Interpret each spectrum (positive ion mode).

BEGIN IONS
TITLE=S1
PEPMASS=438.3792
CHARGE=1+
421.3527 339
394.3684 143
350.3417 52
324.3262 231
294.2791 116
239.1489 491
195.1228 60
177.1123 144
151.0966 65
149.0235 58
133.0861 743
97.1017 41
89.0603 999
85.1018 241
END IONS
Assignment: Ion C23H52NO6+, likely [M+NH4]+ of C23H48O6; structure open. Likely class: Organooxygen compounds. Retention time: 11.0 min.
Assigned peaks: 85.1018 C6H13+; 97.1017 C7H13+; 151.0966 C6H15O4+; 195.1228 C8H19O5+; 239.1489 C10H23O6+; 421.3527 C23H49O6+ (loss of NH3)
Ranked candidates for C23H48O6 [M+NH4]+: 2-[2-[2-[2-(2-tridecoxyethoxy)ethoxy]ethoxy]ethoxy]ethanol, CCCCCCCCCCCCCOCCOCCOCCOCCOCCO 0.30; not listed 0.70

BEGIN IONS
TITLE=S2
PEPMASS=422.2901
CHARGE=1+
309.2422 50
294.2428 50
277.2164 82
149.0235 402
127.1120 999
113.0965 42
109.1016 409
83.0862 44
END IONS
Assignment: Ion formula probably C24H40NO5+. Retention time: 11.0 min.
Assigned peaks: 83.0862 C6H11+; 109.1016 C8H13+; 113.0965 C7H13O+; 127.1120 C8H15O+; 149.0235 C8H5O3+; 277.2164 C18H29O2+

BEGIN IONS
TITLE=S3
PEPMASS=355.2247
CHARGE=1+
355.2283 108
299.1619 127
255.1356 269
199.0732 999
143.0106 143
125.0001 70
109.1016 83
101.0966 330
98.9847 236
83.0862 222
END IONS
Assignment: Ion C16H36O6P+, likely [M+H]+ of C16H35O6P; structure open. Likely class: Organic phosphoric acids and derivatives. Retention time: 10.4 min.
Assigned peaks: 83.0862 C6H11+; 98.9847 H4O4P+; 101.0966 C6H13O+; 109.1016 C8H13+; 125.0001 C2H6O4P+; 143.0106 C2H8O5P+; 199.0732 C6H16O5P+; 255.1356 C10H24O5P+; 299.1619 C12H28O6P+ (loss of C4H8); 355.2283 C16H36O6P+ (precursor)
Ranked candidates for C16H35O6P [M+H]+: CCCCOCCOP(=O)(OCCCC)OCCOCCCC (in silico) 0.22; not listed 0.78

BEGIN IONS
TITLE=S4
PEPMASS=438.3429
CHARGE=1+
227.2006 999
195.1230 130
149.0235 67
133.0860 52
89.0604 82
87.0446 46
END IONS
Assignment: Ion C22H48NO7+, likely [M+NH4]+ of C22H44O7; structure open. Retention time: 10.7 min.
Assigned peaks: 87.0446 C4H7O2+; 89.0604 C4H9O2+; 133.0860 C6H13O3+; 195.1230 C8H19O5+; 227.2006 C14H27O2+
Ranked candidates for C22H44O7 [M+NH4]+: CCCCCCCCCCCC(=O)OCCOCCOCCOCCOCCO 0.44; not listed 0.56

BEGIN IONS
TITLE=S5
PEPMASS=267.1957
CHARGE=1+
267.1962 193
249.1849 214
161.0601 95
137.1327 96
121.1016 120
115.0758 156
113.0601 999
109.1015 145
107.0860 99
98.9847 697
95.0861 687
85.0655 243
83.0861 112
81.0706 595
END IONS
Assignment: Ion formula C16H27O3+; adduct and structure open. Retention time: 10.4 min.
Assigned peaks: 81.0706 C6H9+; 83.0861 C6H11+; 85.0655 C5H9O+; 95.0861 C7H11+; 107.0860 C8H11+; 109.1015 C8H13+; 113.0601 C6H9O2+; 115.0758 C6H11O2+; 121.1016 C9H13+; 137.1327 C10H17+; 249.1849 C16H25O2+ (loss of H2O); 267.1962 C16H27O3+ (precursor)

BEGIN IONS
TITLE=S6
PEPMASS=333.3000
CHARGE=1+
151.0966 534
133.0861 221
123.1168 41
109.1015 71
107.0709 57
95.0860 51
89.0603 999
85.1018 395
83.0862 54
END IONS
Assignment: Ion formula C19H41O4+; adduct and structure open. Likely class: Organooxygen compounds. Retention time: 11.0 min.
Assigned peaks: 83.0862 C6H11+; 85.1018 C6H13+; 95.0860 C7H11+; 107.0709 C4H11O3+; 109.1015 C8H13+; 123.1168 C9H15+; 151.0966 C6H15O4+

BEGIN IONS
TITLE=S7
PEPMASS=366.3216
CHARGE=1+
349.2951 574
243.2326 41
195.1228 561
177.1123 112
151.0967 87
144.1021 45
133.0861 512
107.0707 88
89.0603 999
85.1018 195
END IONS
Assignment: Ion C19H44NO5+, likely [M+NH4]+ of C19H40O5; structure open. Likely class: Organooxygen compounds. Retention time: 10.7 min.
Assigned peaks: 85.1018 C6H13+; 107.0707 C4H11O3+; 151.0967 C6H15O4+; 195.1228 C8H19O5+; 349.2951 C19H41O5+ (loss of NH3)
Ranked candidates for C19H40O5 [M+NH4]+: 2-[2-[2-(2-undecoxyethoxy)ethoxy]ethoxy]ethanol, CCCCCCCCCCCOCCOCCOCCOCCO 0.49; not listed 0.51

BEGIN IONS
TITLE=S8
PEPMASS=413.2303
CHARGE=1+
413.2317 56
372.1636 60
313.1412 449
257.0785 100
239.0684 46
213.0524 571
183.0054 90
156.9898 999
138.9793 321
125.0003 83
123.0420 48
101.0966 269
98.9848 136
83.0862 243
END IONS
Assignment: Ion C18H38O8P+, likely [M+H]+ of C18H37O8P; structure open. Retention time: 10.4 min.
Assigned peaks: 83.0862 C6H11+; 98.9848 H4O4P+; 101.0966 C6H13O+; 125.0003 C2H6O4P+; 138.9793 C2H4O5P+; 156.9898 C2H6O6P+; 183.0054 C4H8O6P+; 213.0524 C6H14O6P+; 239.0684 C8H16O6P+; 257.0785 C8H18O7P+; 313.1412 C12H26O7P+; 413.2317 C18H38O8P+ (precursor)
Ranked candidates for C18H37O8P [M+H]+: CCCCOCCOP(=O)(OCCOCCCC)OCC(=O)OCCCC (in silico) 0.17; not listed 0.83

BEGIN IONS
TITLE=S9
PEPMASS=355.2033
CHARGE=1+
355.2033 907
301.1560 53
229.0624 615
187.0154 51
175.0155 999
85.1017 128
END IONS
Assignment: Ion C19H32O4P+, likely [M+H]+ of C19H31O4P; structure open. Likely class: Organic phosphoric acids and derivatives. Retention time: 10.8 min.
Assigned peaks: 85.1017 C6H13+; 175.0155 C6H8O4P+; 187.0154 C7H8O4P+; 229.0624 C10H14O4P+; 355.2033 C19H32O4P+ (precursor)

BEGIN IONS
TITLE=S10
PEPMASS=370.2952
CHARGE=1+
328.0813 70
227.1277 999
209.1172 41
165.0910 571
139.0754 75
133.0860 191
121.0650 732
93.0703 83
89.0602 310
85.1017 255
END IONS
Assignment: Ion C21H40NO4+, likely [M+NH4]+ of C21H36O4; structure open. Likely class: Phenol ethers. Retention time: 10.7 min.
Assigned peaks: 85.1017 C6H13+; 93.0703 C7H9+; 121.0650 C8H9O+; 139.0754 C8H11O2+; 165.0910 C10H13O2+; 227.1277 C12H19O4+
Ranked candidates for C21H36O4 [M+NH4]+: CCCCCCC(C)(C)c1ccc(OCCOCCOCCO)cc1 0.29; not listed 0.71

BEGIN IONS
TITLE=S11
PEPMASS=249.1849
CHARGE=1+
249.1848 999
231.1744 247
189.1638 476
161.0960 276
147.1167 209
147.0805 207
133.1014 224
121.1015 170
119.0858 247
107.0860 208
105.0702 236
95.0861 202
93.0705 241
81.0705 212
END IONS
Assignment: Ion formula C16H25O2+; adduct and structure open. Retention time: 10.7 min.
Assigned peaks: 81.0705 C6H9+; 93.0705 C7H9+; 95.0861 C7H11+; 105.0702 C8H9+; 107.0860 C8H11+; 119.0858 C9H11+; 121.1015 C9H13+; 133.1014 C10H13+; 147.0805 C10H11O+; 147.1167 C11H15+; 161.0960 C11H13O+ (loss of C5H12O); 189.1638 C14H21+ (loss of C2H4O2); 231.1744 C16H23O+ (loss of H2O); 249.1848 C16H25O2+ (precursor)

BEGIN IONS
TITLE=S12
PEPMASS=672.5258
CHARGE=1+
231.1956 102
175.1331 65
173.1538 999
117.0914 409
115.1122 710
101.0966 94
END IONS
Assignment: Ion C34H74NO11+, likely [M+NH4]+ of C34H70O11; structure open. Likely class: Organooxygen compounds. Retention time: 10.9 min.
Assigned peaks: 101.0966 C6H13O+; 115.1122 C7H15O+; 117.0914 C6H13O2+; 173.1538 C10H21O2+; 175.1331 C9H19O3+; 231.1956 C13H27O3+
Ranked candidates for C34H70O11 [M+NH4]+: CCCCOC(C)COC(C)COC(C)COC(C)COC(C)COC(C)COC(C)COC(C)COC(C)COC(C)CO 0.15; CCCCOCC(C)OCC(C)OCC(C)OCC(C)OCC(C)OCC(C)OCC(C)OCC(C)OCC(C)OCC(C)O (in silico) 0.12; not listed 0.73

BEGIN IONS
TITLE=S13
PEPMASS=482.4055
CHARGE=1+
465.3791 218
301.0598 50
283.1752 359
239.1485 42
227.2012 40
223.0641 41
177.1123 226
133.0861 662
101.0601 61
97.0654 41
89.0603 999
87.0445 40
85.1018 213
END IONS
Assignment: Ion C25H56NO7+, likely [M+NH4]+ of C25H52O7; structure open. Likely class: Organooxygen compounds. Retention time: 11.0 min.
Assigned peaks: 85.1018 C6H13+; 87.0445 C4H7O2+; 97.0654 C6H9O+; 101.0601 C5H9O2+; 227.2012 C14H27O2+; 283.1752 C12H27O7+; 465.3791 C25H53O7+ (loss of NH3)
Ranked candidates for C25H52O7 [M+NH4]+: CCCCCCCCCCCCCOCCOCCOCCOCCOCCOCCO 0.30; CC(C)CCCCCCCCCCOCCOCCOCCOCCOCCOCCO 0.12; not listed 0.58

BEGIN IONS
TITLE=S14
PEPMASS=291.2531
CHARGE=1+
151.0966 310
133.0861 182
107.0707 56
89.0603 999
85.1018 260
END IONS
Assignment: Ion formula C16H35O4+; adduct and structure open. Likely class: Organooxygen compounds. Retention time: 10.4 min.
Assigned peaks: 85.1018 C6H13+; 107.0707 C4H11O3+; 151.0966 C6H15O4+

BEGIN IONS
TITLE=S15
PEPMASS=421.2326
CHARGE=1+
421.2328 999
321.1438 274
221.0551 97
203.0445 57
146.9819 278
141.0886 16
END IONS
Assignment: Ion C18H39NaO7P+, likely [M+Na]+ of C18H39O7P; structure open. Likely class: Organic phosphoric acids and derivatives. Retention time: 10.5 min.
Assigned peaks: 141.0886 C6H14NaO2+; 146.9819 C2H5NaO4P+; 203.0445 C6H13NaO4P+; 221.0551 C6H15NaO5P+; 421.2328 C18H39NaO7P+ (precursor)
Ranked candidates for C18H39O7P [M+Na]+: Tri(butoxyethyl)phosphate, CCCCOCCOP(=O)(OCCOCCCC)OCCOCCCC 0.17; not listed 0.83

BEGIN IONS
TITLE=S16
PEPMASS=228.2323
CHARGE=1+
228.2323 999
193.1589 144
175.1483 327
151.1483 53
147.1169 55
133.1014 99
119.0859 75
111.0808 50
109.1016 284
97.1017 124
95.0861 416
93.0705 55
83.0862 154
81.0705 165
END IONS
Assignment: Ion formula C14H30NO+; adduct and structure open. Retention time: 10.9 min.
Assigned peaks: 81.0705 C6H9+; 83.0862 C6H11+; 93.0705 C7H9+; 95.0861 C7H11+; 97.1017 C7H13+; 109.1016 C8H13+; 111.0808 C7H11O+; 151.1483 C11H19+ (loss of C3H11NO); 228.2323 C14H30NO+ (precursor)

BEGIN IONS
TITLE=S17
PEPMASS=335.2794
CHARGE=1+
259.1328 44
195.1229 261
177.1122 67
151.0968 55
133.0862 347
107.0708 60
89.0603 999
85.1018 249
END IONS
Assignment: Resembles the [M+H]+ spectrum of Tetraethyleneglycol monobutyl ether (CCCCOCCOCCOCCOCCO, m/z 251.1853); the precursor differs by +C6H12. Formula C18H38O5, [M+H]+. The scaffold is a hypothesis. Retention time: 10.4 min.
Assigned peaks: 107.0708 C4H11O3+; 151.0968 C6H15O4+; 195.1229 C8H19O5+

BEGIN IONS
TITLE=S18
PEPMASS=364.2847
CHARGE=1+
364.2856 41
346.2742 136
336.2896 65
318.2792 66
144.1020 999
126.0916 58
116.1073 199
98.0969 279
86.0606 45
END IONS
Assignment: Ion formula C22H38NO3+; adduct and structure open. Retention time: 10.7 min.
Assigned peaks: 86.0606 C4H8NO+; 98.0969 C6H12N+; 116.1073 C6H14NO+; 126.0916 C7H12NO+; 144.1020 C7H14NO2+; 364.2856 C22H38NO3+ (precursor)

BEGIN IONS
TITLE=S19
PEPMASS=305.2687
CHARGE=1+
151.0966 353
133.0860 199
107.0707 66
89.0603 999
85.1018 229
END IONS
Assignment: Ion formula C17H37O4+; adduct and structure open. Likely class: Organooxygen compounds. Retention time: 10.7 min.
Assigned peaks: 85.1018 C6H13+; 107.0707 C4H11O3+; 151.0966 C6H15O4+

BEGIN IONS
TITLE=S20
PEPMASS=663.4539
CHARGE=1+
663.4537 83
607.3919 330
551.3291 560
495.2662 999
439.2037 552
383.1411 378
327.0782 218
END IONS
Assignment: Neutral formula C42H63O4P ([M+H]+); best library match Tris(2,4-di-tert-butylphenyl)phosphate, SMILES CC(C)(C)c1ccc(OP(=O)(Oc2ccc(C(C)(C)C)cc2C(C)(C)C)Oc2ccc(C(C)(C)C)cc2C(C)(C)C)c(C(C)(C)C)c1. Compound class: Organic phosphoric acids and derivatives. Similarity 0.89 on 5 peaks. Retention time: 10.9 min.
Assigned peaks: 383.1411 C22H24O4P+; 439.2037 C26H32O4P+; 495.2662 C30H40O4P+; 551.3291 C34H48O4P+; 607.3919 C38H56O4P+ (loss of C4H8); 663.4537 C42H64O4P+ (precursor)

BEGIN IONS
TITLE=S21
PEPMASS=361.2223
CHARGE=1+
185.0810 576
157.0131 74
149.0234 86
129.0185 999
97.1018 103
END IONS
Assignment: Tributyl citrate, CCCCOC(=O)CC(O)(CC(=O)OCCCC)C(=O)OCCCC or a close isomer (C18H32O7, [M+H]+). Likely class: Carboxylic acids and derivatives. Retention time: 10.6 min.
Assigned peaks: 97.1018 C7H13+; 129.0185 C5H5O4+; 149.0234 C8H5O3+; 157.0131 C6H5O5+; 185.0810 C9H13O4+
Ranked candidates for C18H32O7 [M+H]+: Tributyl citrate, CCCCOC(=O)CC(O)(CC(=O)OCCCC)C(=O)OCCCC 0.28; tris(2-methylpropyl) 2-hydroxypropane-1,2,3-tricarboxylate, CC(C)COC(=O)CC(O)(CC(=O)OCC(C)C)C(=O)OCC(C)C 0.04; not listed 0.68

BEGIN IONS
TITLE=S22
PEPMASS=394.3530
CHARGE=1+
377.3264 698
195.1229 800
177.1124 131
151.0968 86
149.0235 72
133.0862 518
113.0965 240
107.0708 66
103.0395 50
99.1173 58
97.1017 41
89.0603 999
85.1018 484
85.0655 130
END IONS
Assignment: Ion C21H48NO5+, likely [M+NH4]+ of C21H44O5; structure open. Likely class: Organooxygen compounds. Retention time: 10.9 min.
Assigned peaks: 85.0655 C5H9O+; 85.1018 C6H13+; 97.1017 C7H13+; 99.1173 C7H15+; 103.0395 C4H7O3+; 107.0708 C4H11O3+; 113.0965 C7H13O+; 151.0968 C6H15O4+; 195.1229 C8H19O5+; 377.3264 C21H45O5+ (loss of NH3)
Ranked candidates for C21H44O5 [M+NH4]+: 2-[2-[2-(2-tridecoxyethoxy)ethoxy]ethoxy]ethanol, CCCCCCCCCCCCCOCCOCCOCCOCCO 0.39; 2-[2-[2-[2-(11-methyldodecoxy)ethoxy]ethoxy]ethoxy]ethanol, CC(C)CCCCCCCCCCOCCOCCOCCOCCO 0.11; CCCCCCCCCC(C)CCOCCOCCOCCOCCO (in silico) 0.03; not listed 0.47

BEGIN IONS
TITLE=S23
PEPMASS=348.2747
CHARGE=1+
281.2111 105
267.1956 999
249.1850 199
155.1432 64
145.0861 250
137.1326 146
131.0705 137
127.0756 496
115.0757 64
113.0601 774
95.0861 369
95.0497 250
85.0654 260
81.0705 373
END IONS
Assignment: Ion C18H38NO5+, likely [M+NH4]+ of C18H34O5; structure open. Retention time: 10.4 min.
Assigned peaks: 81.0705 C6H9+; 85.0654 C5H9O+; 95.0497 C6H7O+; 95.0861 C7H11+; 113.0601 C6H9O2+; 115.0757 C6H11O2+; 127.0756 C7H11O2+; 131.0705 C6H11O3+; 137.1326 C10H17+; 145.0861 C7H13O3+; 155.1432 C10H19O+; 249.1850 C16H25O2+ (loss of C2H13NO3); 267.1956 C16H27O3+ (loss of C2H11NO2)

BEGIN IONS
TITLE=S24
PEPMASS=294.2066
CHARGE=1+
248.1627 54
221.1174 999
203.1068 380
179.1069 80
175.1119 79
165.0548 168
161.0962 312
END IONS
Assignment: Ion formula C17H28NO3+; adduct and structure open. Likely class: Benzene and substituted derivatives. Retention time: 10.4 min.
Assigned peaks: 161.0962 C11H13O+; 165.0548 C9H9O3+; 175.1119 C12H15O+; 179.1069 C11H15O2+; 221.1174 C13H17O3+ (loss of C4H11N)

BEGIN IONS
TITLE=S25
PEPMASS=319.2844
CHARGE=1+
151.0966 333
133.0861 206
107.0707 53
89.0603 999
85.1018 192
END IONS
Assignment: [M+H]+, C18H38O4, CCCCCCCCCCCCOCCOCCOCCO, Triethylene Glycol Monododecyl Ether [level 2] Branching and double-bond position are not determined by this spectrum. Retention time: 10.9 min.
Assigned peaks: 85.1018 C6H13+; 107.0707 C4H11O3+; 151.0966 C6H15O4+

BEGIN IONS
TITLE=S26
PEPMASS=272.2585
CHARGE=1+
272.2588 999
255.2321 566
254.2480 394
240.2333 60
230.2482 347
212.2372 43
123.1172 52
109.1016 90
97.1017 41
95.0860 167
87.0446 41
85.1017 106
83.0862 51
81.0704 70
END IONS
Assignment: Ion C16H34NO2+, likely [M+H]+ of C16H33NO2; structure open. Likely class: Organonitrogen compounds. Retention time: 10.5 min.
Assigned peaks: 81.0704 C6H9+; 83.0862 C6H11+; 85.1017 C6H13+; 87.0446 C4H7O2+; 95.0860 C7H11+; 97.1017 C7H13+; 109.1016 C8H13+; 123.1172 C9H15+; 212.2372 C14H30N+ (loss of C2H4O2); 230.2482 C14H32NO+ (loss of C2H2O); 240.2333 C15H30NO+ (loss of CH4O); 254.2480 C16H32NO+ (loss of H2O); 255.2321 C16H31O2+ (loss of NH3); 272.2588 C16H34NO2+ (precursor)
Ranked candidates for C16H33NO2 [M+H]+: Myristoyl Ethanolamide, CCCCCCCCCCCCCC(=O)NCCO 0.11; not listed 0.89

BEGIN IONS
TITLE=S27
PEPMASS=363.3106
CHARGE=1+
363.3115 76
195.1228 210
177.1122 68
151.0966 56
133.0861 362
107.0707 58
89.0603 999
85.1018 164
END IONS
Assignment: Ion formula C20H43O5+; adduct and structure open. Likely class: Organooxygen compounds. Retention time: 10.9 min.
Assigned peaks: 85.1018 C6H13+; 107.0707 C4H11O3+; 151.0966 C6H15O4+; 195.1228 C8H19O5+; 363.3115 C20H43O5+ (precursor)

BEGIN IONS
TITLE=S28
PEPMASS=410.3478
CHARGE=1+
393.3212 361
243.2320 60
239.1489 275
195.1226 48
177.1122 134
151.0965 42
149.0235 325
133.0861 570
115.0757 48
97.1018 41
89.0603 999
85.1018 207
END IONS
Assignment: Ion C21H48NO6+, likely [M+NH4]+ of C21H44O6; structure open. Likely class: Organooxygen compounds. Retention time: 10.7 min.
Assigned peaks: 85.1018 C6H13+; 97.1018 C7H13+; 115.0757 C6H11O2+; 151.0965 C6H15O4+; 195.1226 C8H19O5+; 239.1489 C10H23O6+
Ranked candidates for C21H44O6 [M+NH4]+: 2-[2-[2-[2-(2-undecoxyethoxy)ethoxy]ethoxy]ethoxy]ethanol, CCCCCCCCCCCOCCOCCOCCOCCOCCO 0.46; CC(C)CCCCCCCCOCCOCCOCCOCCOCCO 0.04; not listed 0.50

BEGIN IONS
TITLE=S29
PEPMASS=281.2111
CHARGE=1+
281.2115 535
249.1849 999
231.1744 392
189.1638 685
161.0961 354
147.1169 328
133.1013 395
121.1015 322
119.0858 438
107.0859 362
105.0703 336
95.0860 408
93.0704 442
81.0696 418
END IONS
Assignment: Ion formula C17H29O3+; adduct and structure open. Retention time: 10.7 min.
Assigned peaks: 81.0696 C6H9+; 93.0704 C7H9+; 95.0860 C7H11+; 105.0703 C8H9+; 107.0859 C8H11+; 119.0858 C9H11+; 121.1015 C9H13+; 133.1013 C10H13+; 147.1169 C11H15+; 189.1638 C14H21+ (loss of C3H8O3); 231.1744 C16H23O+ (loss of CH6O2); 249.1849 C16H25O2+ (loss of CH4O); 281.2115 C17H29O3+ (precursor)

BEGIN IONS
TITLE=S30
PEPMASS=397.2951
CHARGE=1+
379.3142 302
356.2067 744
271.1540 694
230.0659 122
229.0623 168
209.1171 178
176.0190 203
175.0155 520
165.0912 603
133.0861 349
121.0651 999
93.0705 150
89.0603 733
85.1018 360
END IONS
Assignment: Ion C23H41O5+, likely [M+H]+ of C23H40O5; structure open. Retention time: 10.7 min.
Assigned peaks: 85.1018 C6H13+; 93.0705 C7H9+; 121.0651 C8H9O+; 165.0912 C10H13O2+; 209.1171 C12H17O3+
Ranked candidates for C23H40O5 [M+H]+: nonoxynol 4, CCCCCCCCCc1ccc(OCCOCCOCCOCCO)cc1 0.09; CCCCCCC(C)(C)c1ccc(OCCOCCOCCOCCO)cc1 0.05; not listed 0.86

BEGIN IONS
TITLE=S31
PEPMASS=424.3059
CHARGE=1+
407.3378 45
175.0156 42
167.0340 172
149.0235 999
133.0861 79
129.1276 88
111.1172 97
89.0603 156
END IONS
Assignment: Ion C24H42NO5+, likely [M+NH4]+ of C24H38O5; structure open. Retention time: 11.0 min.
Assigned peaks: 111.1172 C8H15+; 129.1276 C8H17O+; 149.0235 C8H5O3+; 167.0340 C8H7O4+

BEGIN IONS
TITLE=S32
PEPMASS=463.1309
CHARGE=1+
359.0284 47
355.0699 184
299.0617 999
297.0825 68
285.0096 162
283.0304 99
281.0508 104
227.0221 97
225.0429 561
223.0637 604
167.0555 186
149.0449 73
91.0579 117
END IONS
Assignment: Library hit: CC1CN(c2ccc(OC(F)(F)F)cc2)CC(C)N1S(=O)(=O)c1cccc2c1CC(C(=O)O)C2; C23H25F3N2O5S; [M+H-2H2O]+. Regioisomers cannot be ruled out by MS2. Retention time: 10.9 min.
Assigned peaks: 91.0579 C4H11S+; 281.0508 C16H11NO2S+•; 297.0825 C20H10FN2+; 299.0617 C16H13NO3S+•; 355.0699 C19H10F3N2O2+

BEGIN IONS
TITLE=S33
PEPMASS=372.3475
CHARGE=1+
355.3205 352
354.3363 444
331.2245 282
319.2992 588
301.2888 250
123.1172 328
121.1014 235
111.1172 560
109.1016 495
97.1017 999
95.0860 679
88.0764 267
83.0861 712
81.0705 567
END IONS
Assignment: Ion formula C22H46NO3+; adduct and structure open. Retention time: 10.5 min.
Assigned peaks: 81.0705 C6H9+; 83.0861 C6H11+; 88.0764 C4H10NO+; 95.0860 C7H11+; 97.1017 C7H13+; 109.1016 C8H13+; 111.1172 C8H15+; 121.1014 C9H13+; 123.1172 C9H15+

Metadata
Instrument: Q Exactive
Study design: The design appears to include several culture groups (coded 1, 2 and C) with blanks and a pooled QC.
Run type: blank
Title: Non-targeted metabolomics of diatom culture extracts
